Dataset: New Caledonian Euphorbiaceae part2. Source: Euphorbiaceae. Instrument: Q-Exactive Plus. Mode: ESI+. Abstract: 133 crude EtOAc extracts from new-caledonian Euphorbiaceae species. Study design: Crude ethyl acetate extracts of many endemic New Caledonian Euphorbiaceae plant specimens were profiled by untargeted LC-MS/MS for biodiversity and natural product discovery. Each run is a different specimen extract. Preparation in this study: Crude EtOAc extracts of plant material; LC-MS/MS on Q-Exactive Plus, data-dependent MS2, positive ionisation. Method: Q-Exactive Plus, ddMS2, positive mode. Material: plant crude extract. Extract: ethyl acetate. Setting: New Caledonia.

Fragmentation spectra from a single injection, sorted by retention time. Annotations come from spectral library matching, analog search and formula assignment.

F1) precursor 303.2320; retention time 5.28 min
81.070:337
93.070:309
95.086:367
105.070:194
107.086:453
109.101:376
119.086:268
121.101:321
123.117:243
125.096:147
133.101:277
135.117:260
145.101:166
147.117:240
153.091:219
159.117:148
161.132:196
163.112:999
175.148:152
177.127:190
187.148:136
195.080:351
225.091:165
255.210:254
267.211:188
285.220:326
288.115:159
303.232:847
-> Tentative: 7-ethenyl-1,4a,7-trimethyl-3,4,6,8,8a,9,10,10a-octahydro-2H-phenanthrene-1-carboxylic acid (C20H30O2, [M+H]+), C=CC1(C)CC=C2C(CCC3C(C)(C(=O)O)CCCC23C)C1, or a close isomer. The isomer 7alpha-hydroxydehydroabietinol (CC(C)c1ccc2c(c1)C(O)CC1C(C)(CO)CCCC21C) fits about as well.
Peaks: 81.070 C6H9+ | 93.070 C7H9+ | 95.086 C7H11+ | 105.070 C8H9+ | 107.086 C8H11+ | 109.101 C8H13+ | 119.086 C9H11+ | 123.117 C9H15+ | 133.101 C10H13+ | 135.117 C10H15+ | 145.101 C11H13+ | 147.117 C11H15+ | 159.117 C12H15+ | 161.132 C12H17+ | 163.112 C11H15O+ | 187.148 C14H19+ | 303.232 C20H31O2+ precursor

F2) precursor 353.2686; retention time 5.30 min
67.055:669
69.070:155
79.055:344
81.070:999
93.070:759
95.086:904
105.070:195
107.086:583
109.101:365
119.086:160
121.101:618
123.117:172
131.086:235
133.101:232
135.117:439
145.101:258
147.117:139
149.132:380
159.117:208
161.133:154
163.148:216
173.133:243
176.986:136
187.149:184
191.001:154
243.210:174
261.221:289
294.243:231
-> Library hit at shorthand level: MG 18:3 | C21H36O4 | [M+H]+.
Peaks: 67.055 C5H7+ | 69.070 C5H9+ | 79.055 C6H7+ | 81.070 C6H9+ | 93.070 C7H9+ | 95.086 C7H11+ | 105.070 C8H9+ | 107.086 C8H11+ | 109.101 C8H13+ | 119.086 C9H11+ | 123.117 C9H15+ | 131.086 C10H11+ | 133.101 C10H13+ | 135.117 C10H15+ | 145.101 C11H13+ | 147.117 C11H15+ | 149.132 C11H17+ | 159.117 C12H15+ | 161.133 C12H17+ | 163.148 C12H19+ | 173.133 C13H17+ | 187.149 C14H19+ | 243.210 C18H27+ | 261.221 C18H29O+ (C3H8O3 lost)

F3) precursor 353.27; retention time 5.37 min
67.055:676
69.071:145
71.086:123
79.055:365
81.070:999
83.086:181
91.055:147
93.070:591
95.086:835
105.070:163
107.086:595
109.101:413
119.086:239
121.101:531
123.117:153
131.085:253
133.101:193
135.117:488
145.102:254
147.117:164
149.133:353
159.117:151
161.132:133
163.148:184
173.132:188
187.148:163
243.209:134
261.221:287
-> C21H36O4, seen as [M+H]+: MG 18:3.
Peaks: 67.055 C5H7+ | 69.071 C5H9+ | 79.055 C6H7+ | 81.070 C6H9+ | 83.086 C6H11+ | 91.055 C7H7+ | 93.070 C7H9+ | 95.086 C7H11+ | 105.070 C8H9+ | 107.086 C8H11+ | 109.101 C8H13+ | 119.086 C9H11+ | 123.117 C9H15+ | 131.085 C10H11+ | 133.101 C10H13+ | 135.117 C10H15+ | 145.102 C11H13+ | 147.117 C11H15+ | 149.133 C11H17+ | 159.117 C12H15+ | 161.132 C12H17+ | 163.148 C12H19+ | 173.132 C13H17+ | 187.148 C14H19+ | 261.221 C18H29O+ (C3H8O3 lost)
